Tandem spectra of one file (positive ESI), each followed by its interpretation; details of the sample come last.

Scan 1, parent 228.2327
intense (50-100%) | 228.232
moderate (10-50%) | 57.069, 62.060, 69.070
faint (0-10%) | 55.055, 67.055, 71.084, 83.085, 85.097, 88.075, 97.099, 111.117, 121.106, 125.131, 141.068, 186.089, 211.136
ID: Ion C14H30NO+, likely [M+H]+ of C14H29NO; structure open. Elutes at 10.8 min.
Peak formulas, by exact mass: m/z 228.232 C14H30NO+ precursor; m/z 111.117 C8H15+ (C6H15NO lost); m/z 88.075 C4H10NO+ (C10H20 lost); m/z 83.085 C6H11+ (C8H19NO lost); m/z 69.070 C5H9+ (C9H21NO lost); m/z 67.055 C5H7+ (C9H23NO lost); m/z 62.060 C2H8NO+ (C12H22 lost); m/z 55.055 C4H7+ (C10H23NO lost)

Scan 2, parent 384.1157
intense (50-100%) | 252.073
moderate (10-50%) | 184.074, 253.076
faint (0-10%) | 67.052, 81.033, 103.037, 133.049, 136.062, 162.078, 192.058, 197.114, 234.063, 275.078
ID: Formula C14H17N5O8, ion [M+H]+. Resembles S-N6-succinyladenosine (OC(=O)C(CC(=O)O)Nc1ncnc2c1ncn2C1OC(CO)C(O)C1O) but not peak for peak; possibly an isomer. Elutes at 6.8 min.
Peak formulas, by exact mass: m/z 252.073 C9H10N5O4+ (C5H8O4 lost); m/z 162.078 C7H8N5+; m/z 136.062 C5H6N5+

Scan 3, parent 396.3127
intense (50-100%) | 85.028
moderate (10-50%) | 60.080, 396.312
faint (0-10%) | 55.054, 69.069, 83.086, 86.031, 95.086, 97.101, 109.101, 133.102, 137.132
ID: CAR 16:2, C23H41NO4, [M+H]+; acylcarnitine by its class-specific fragments. Elutes at 14.5 min.
Peak formulas, by exact mass: m/z 396.312 C23H42NO4+ precursor; m/z 109.101 C8H13+; m/z 85.028 C4H5O2+; m/z 69.069 C5H9+; m/z 60.080 C3H10N+; m/z 55.054 C4H7+

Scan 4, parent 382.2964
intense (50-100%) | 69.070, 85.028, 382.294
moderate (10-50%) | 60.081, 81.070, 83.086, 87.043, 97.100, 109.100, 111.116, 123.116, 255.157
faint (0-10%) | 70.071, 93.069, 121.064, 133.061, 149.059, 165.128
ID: The ion is C22H40NO4+. Elutes at 14.1 min.
Peak formulas, by exact mass: m/z 382.294 C22H40NO4+ precursor; m/z 165.128 C11H17O+; m/z 149.059 C9H9O2+; m/z 123.116 C9H15+; m/z 121.064 C8H9O+; m/z 111.116 C8H15+; m/z 93.069 C7H9+; m/z 87.043 C4H7O2+; m/z 85.028 C4H5O2+; m/z 83.086 C6H11+; m/z 81.070 C6H9+; m/z 69.070 C5H9+; m/z 60.081 C3H10N+

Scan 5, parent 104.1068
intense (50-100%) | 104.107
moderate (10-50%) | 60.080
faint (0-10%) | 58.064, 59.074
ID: The ion is C5H14NO+. May be an in-source fragment. Elutes at 1.2 min.
Peak formulas, by exact mass: m/z 104.107 C5H14NO+ precursor; m/z 60.080 C3H10N+ (C2H4O lost)

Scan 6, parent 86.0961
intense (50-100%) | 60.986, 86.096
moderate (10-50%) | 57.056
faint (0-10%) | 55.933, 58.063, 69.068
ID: Unassigned. Elutes at 3.1 min.

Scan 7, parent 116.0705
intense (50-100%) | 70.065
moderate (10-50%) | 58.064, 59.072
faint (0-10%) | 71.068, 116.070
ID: [M+H]+ of C5H9NO2: Proline, O=C(O)C1CCCN1. Likely class: Carboxylic acids and derivatives. Elutes at 1.3 min.
Peak formulas, by exact mass: m/z 116.070 C5H10NO2+ precursor; m/z 70.065 C4H8N+ pyrrolinium (proline/pyrrolidine immonium); m/z 58.064 C3H8N+ (C2H2O2 lost)
Chance of each structure for C5H9NO2 [M+H]+: Proline, O=C(O)C1CCCN1: 90%; not listed: 10%

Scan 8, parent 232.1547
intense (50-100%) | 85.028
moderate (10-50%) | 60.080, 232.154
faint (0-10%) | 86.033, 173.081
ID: [M+H]+ of CAR 4:0, C11H21NO4; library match, given at the level the spectrum supports. Elutes at 6.6 min.
Peak formulas, by exact mass: m/z 232.154 C11H22NO4+ precursor; m/z 173.081 C8H13O4+ (C3H9N lost); m/z 85.028 C4H5O2+ (C7H17NO2 lost); m/z 60.080 C3H10N+ (C8H12O4 lost)

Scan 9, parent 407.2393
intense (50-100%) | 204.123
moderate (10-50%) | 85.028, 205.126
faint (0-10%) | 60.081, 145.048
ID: The ion is C18H35N2O8+. Elutes at 1.9 min.
Peak formulas, by exact mass: m/z 204.123 C9H18NO4+; m/z 85.028 C4H5O2+

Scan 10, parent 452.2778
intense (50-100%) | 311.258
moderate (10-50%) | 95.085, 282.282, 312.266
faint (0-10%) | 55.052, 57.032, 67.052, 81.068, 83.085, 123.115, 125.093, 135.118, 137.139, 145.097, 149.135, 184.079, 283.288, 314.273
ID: Lipid: LPE 16:1 (C21H42NO7P, [M+H]+). Elutes at 14.7 min.
Peak formulas, by exact mass: m/z 311.258 C19H35O3+ (C2H8NO4P lost); m/z 95.085 C7H11+; m/z 83.085 C6H11+

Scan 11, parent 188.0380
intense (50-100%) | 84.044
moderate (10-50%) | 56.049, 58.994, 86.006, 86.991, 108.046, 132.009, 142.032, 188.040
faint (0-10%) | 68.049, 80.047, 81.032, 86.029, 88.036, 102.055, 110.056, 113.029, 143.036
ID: The ion is C7H10NO3S+. Likely class: Carboxylic acids and derivatives. Elutes at 6.7 min.
Peak formulas, by exact mass: m/z 142.032 C6H8NOS+ (CH2O2 lost); m/z 102.055 C4H8NO2+ (C3H2OS lost); m/z 86.006 C3H4NS+ (C4H6O3 lost); m/z 84.044 C4H6NO+ (C3H4O2S lost); m/z 68.049 C4H6N+ (C3H4O3S lost); m/z 56.049 C3H6N+ (C4H4O3S lost)
Chance of each structure: O=C(O)C1CSC2CCC(=O)N21 as [M+H]+: 9%; 4-[[(1R)-1-carboxy-2-sulfanylethyl]amino]but-2-enoic acid, O=C(O)C=CCNC(CS)C(=O)O as [M+H-H2O]+: 6%; CC(C(=O)O)C1NC(C(=O)O)CS1 as [M+H-H2O]+ (in silico): 5%; not listed: 80%

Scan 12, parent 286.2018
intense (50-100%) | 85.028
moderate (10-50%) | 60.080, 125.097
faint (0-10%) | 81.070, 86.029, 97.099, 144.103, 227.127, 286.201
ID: CAR 8:1, C15H27NO4, [M+H]+; acylcarnitine by its class-specific fragments. Elutes at 11.0 min.
Peak formulas, by exact mass: m/z 286.201 C15H28NO4+ precursor; m/z 227.127 C12H19O4+ (C3H9N lost); m/z 144.103 C7H14NO2+ (C8H14O2 lost); m/z 85.028 C4H5O2+; m/z 81.070 C6H9+; m/z 60.080 C3H10N+

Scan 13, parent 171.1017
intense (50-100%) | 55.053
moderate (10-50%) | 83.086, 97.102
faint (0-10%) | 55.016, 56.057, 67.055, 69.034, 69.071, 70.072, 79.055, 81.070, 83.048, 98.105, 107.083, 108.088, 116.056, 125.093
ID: The ion is C9H15O3+. Likely class: Lactones. Elutes at 10.6 min.
Peak formulas, by exact mass: m/z 97.102 C7H13+ (C2H2O3 lost); m/z 83.086 C6H11+ (C3H4O3 lost); m/z 83.048 C5H7O+ (C4H8O2 lost); m/z 81.070 C6H9+ (C3H6O3 lost); m/z 79.055 C6H7+ (C3H8O3 lost); m/z 69.071 C5H9+ (C4H6O3 lost); m/z 69.034 C4H5O+ (C5H10O2 lost); m/z 67.055 C5H7+ (C4H8O3 lost); m/z 55.053 C4H7+ (C5H8O3 lost)

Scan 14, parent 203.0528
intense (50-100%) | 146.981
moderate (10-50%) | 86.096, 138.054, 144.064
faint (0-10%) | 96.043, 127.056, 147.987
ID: Not annotated. Elutes at 1.3 min.

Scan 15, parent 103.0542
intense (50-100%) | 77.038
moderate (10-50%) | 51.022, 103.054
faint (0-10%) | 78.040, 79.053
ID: The ion is C8H7+. May be an in-source fragment. Elutes at 5.7 min.
Peak formulas, by exact mass: m/z 103.054 C8H7+ precursor; m/z 77.038 C6H5+ (C2H2 lost)

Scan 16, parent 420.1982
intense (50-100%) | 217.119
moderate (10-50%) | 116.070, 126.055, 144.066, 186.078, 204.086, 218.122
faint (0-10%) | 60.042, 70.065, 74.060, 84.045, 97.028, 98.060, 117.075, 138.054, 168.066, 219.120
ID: Ion C17H30N3O9+, likely [M+H]+ of C17H29N3O9; structure open. Likely class: Organooxygen compounds. Elutes at 2.3 min.
Peak formulas, by exact mass: m/z 217.119 C9H17N2O4+; m/z 186.078 C11H10N2O+•; m/z 168.066 C8H10NO3+; m/z 144.066 C6H10NO3+; m/z 126.055 C6H8NO2+; m/z 116.070 C5H10NO2+; m/z 98.060 C5H8NO+; m/z 97.028 C5H5O2+; m/z 84.045 C4H6NO+; m/z 74.060 C3H8NO+
Chance of each structure for C17H29N3O9 [M+H]+: CC(=O)NC1C(OC(C)C(N)C(=O)N2CCCC2C(=O)O)OC(CO)C(O)C1O (in silico): 20%; not listed: 80%

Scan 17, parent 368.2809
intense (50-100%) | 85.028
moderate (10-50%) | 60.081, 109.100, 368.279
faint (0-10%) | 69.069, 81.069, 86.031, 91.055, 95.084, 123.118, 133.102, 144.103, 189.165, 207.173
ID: Fragments are those of a acylcarnitine. Mass fits CAR 14:2, C21H37NO4, as [M+H]+. Elutes at 14.1 min.
Peak formulas, by exact mass: m/z 368.279 C21H38NO4+ precursor; m/z 189.165 C14H21+ (C7H17NO4 lost); m/z 123.118 C9H15+; m/z 109.100 C8H13+; m/z 85.028 C4H5O2+; m/z 81.069 C6H9+; m/z 69.069 C5H9+; m/z 60.081 C3H10N+

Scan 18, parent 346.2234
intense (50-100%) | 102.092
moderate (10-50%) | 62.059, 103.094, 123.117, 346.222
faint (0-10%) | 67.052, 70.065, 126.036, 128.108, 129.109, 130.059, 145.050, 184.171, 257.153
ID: Ion C17H32NO6+, likely [M+H]+ of C17H31NO6; structure open. Elutes at 7.3 min.
Peak formulas, by exact mass: m/z 346.222 C17H32NO6+ precursor; m/z 128.108 C7H14NO+; m/z 123.117 C9H15+; m/z 102.092 C5H12NO+; m/z 70.065 C4H8N+; m/z 62.059 C2H8NO+
Chance of each structure for C17H31NO6 [M+H]+: CC1(C)CC(OC(=O)CCC(=O)OCCO)CC(C)(C)N1CCO (in silico): 16%; CC1(C)CC(OCCOC(=O)CCC(=O)O)CC(C)(C)N1CCO (in silico): 5%; not listed: 79%

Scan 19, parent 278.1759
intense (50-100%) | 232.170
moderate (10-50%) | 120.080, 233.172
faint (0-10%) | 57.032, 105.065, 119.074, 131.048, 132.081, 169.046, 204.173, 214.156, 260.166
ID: Ion C16H24NO3+, likely [M+H]+ of C16H23NO3; structure open. Elutes at 11.3 min.
Peak formulas, by exact mass: m/z 232.170 C15H22NO+ (CH2O2 lost); m/z 120.080 C8H10N+ (C8H14O3 lost)
Chance of each structure for C16H23NO3 [M+H]+: CCCCCC(=O)CNC(Cc1ccccc1)C(=O)O (in silico): 18%; not listed: 82%

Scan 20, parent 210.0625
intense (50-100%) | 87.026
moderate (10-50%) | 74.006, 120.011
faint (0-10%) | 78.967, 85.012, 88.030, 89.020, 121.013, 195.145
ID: Ion C7H16NO2S2+, likely [M+H]+ of C7H15NO2S2; structure open. Elutes at 9.1 min.
Peak formulas, by exact mass: m/z 120.011 C3H6NO2S+ (C4H10S lost); m/z 87.026 C4H7S+ (C3H9NO2S lost); m/z 74.006 C2H4NS+ (C5H12O2S lost)
Chance of each structure for C7H15NO2S2 [M+H]+: 2-amino-3-(butyldisulfanyl)propanoic acid, CCCCSSCC(N)C(=O)O: 38%; 2-amino-3-(3-methylsulfanylpropylsulfanyl)propanoic acid, CSCCCSCC(N)C(=O)O: 12%; CC(C)CSSCC(N)C(=O)O (in silico): 6%; not listed: 44%

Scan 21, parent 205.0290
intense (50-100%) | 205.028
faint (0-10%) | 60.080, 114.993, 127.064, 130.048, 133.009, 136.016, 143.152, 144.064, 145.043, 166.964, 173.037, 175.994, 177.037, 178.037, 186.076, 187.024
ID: No annotation. Elutes at 1.9 min.

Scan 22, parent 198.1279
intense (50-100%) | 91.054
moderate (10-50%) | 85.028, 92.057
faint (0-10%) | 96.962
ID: The ion is C14H16N+. Likely class: Benzene and substituted derivatives. Elutes at 9.7 min.
Peak formulas, by exact mass: m/z 91.054 C7H7+ (C7H9N lost)

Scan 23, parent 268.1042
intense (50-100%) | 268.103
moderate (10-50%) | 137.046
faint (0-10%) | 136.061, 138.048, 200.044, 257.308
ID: Ion C10H14N5O4+, likely [M+H]+ of C10H13N5O4; structure open. Elutes at 4.3 min.
Peak formulas, by exact mass: m/z 268.103 C10H14N5O4+ precursor; m/z 137.046 C5H5N4O+ (C5H9NO3 lost); m/z 136.061 C4H10NO4+ (C6H4N4 lost)

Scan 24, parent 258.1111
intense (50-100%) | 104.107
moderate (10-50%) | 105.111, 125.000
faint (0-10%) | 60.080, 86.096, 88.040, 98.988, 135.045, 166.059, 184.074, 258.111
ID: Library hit: Glycero-3-phosphocholine; C8H20NO6P; [M+H]+; C[N+](C)(C)CCOP(=O)([O-])OCC(O)CO. Elutes at 1.3 min.
Peak formulas, by exact mass: m/z 258.111 C8H21NO6P+ precursor; m/z 184.074 C5H15NO4P+ (C3H6O2 lost); m/z 125.000 C2H6O4P+ (C6H15NO2 lost); m/z 104.107 C5H14NO+ (C3H7O5P lost); m/z 86.096 C5H12N+ (C3H9O6P lost); m/z 60.080 C3H10N+ (C5H11O6P lost)

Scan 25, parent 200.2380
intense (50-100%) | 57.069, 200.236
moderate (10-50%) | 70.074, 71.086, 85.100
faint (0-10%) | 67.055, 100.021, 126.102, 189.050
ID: The ion is C13H30N+. Elutes at 14.0 min.
Peak formulas, by exact mass: m/z 200.236 C13H30N+ precursor; m/z 71.086 C5H11+ (C8H19N lost); m/z 57.069 C4H9+ (C9H21N lost)

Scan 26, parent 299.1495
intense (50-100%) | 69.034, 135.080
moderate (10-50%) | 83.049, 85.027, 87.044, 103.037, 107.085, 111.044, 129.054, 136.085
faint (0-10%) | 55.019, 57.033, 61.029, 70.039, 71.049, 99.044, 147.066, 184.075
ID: Ion C15H23O6+, likely [M+H]+ of C15H22O6; structure open. Elutes at 10.2 min.
Peak formulas, by exact mass: m/z 147.066 C6H11O4+ (C9H12O2 lost); m/z 135.080 C9H11O+ (C6H12O5 lost); m/z 129.054 C6H9O3+ (C9H14O3 lost); m/z 111.044 C6H7O2+ (C9H16O4 lost); m/z 107.085 C8H11+ (C7H12O6 lost); m/z 99.044 C5H7O2+; m/z 87.044 C4H7O2+; m/z 83.049 C5H7O+; m/z 71.049 C4H7O+; m/z 69.034 C4H5O+; m/z 61.029 C2H5O2+; m/z 57.033 C3H5O+; m/z 55.019 C3H3O+
Chance of each structure for C15H22O6 [M+H]+: Cc1ccc(C2OCC(O)C(C(O)C(O)CO)O2)cc1C: 14%; Cc1ccc(C2OC(CO)C(O)C(C(O)CO)O2)cc1C: 11%; Cc1ccc(C2OCC(O)C(C(O)C(O)CO)O2)c(C)c1: 5%; not listed: 70%

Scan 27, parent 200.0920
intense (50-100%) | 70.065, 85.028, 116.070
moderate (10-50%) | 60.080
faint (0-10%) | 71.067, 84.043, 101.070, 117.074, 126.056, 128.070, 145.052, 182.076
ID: Ion C9H14NO4+, likely [M+H]+ of C9H13NO4; structure open. Likely class: Carboxylic acids and derivatives. Elutes at 2.1 min.
Peak formulas, by exact mass: m/z 116.070 C5H10NO2+ (C4H4O2 lost); m/z 85.028 C4H5O2+ (C5H9NO2 lost); m/z 84.043 C4H6NO+ (C5H8O3 lost); m/z 70.065 C4H8N+ (C5H6O4 lost); m/z 60.080 C3H10N+ (C6H4O4 lost)
Chance of each structure for C9H13NO4 [M+H]+: 1-(4-oxobutanoyl)pyrrolidine-2-carboxylic acid, O=CCCC(=O)N1CCCC1C(=O)O: 18%; 1-(3-oxobutanoyl)pyrrolidine-2-carboxylic acid, CC(=O)CC(=O)N1CCCC1C(=O)O (in silico): 5%; not listed: 77%

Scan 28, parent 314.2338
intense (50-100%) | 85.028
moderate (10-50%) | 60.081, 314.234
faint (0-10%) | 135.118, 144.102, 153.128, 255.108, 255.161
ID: The ion is C17H32NO4+. Elutes at 13.0 min.
Peak formulas, by exact mass: m/z 314.234 C17H32NO4+ precursor; m/z 85.028 C4H5O2+; m/z 60.081 C3H10N+

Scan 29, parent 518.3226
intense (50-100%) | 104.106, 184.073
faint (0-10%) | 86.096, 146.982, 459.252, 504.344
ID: The ion is C24H50NNaO7P+. Another ion of the same compound would help confirm this. Elutes at 13.9 min.
Peak formulas, by exact mass: m/z 104.106 C5H14NO+; m/z 86.096 C5H12N+

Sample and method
Species named by the depositors: Homo sapiens
Instrument: 6545 Q-TOF LC/MS
Dataset: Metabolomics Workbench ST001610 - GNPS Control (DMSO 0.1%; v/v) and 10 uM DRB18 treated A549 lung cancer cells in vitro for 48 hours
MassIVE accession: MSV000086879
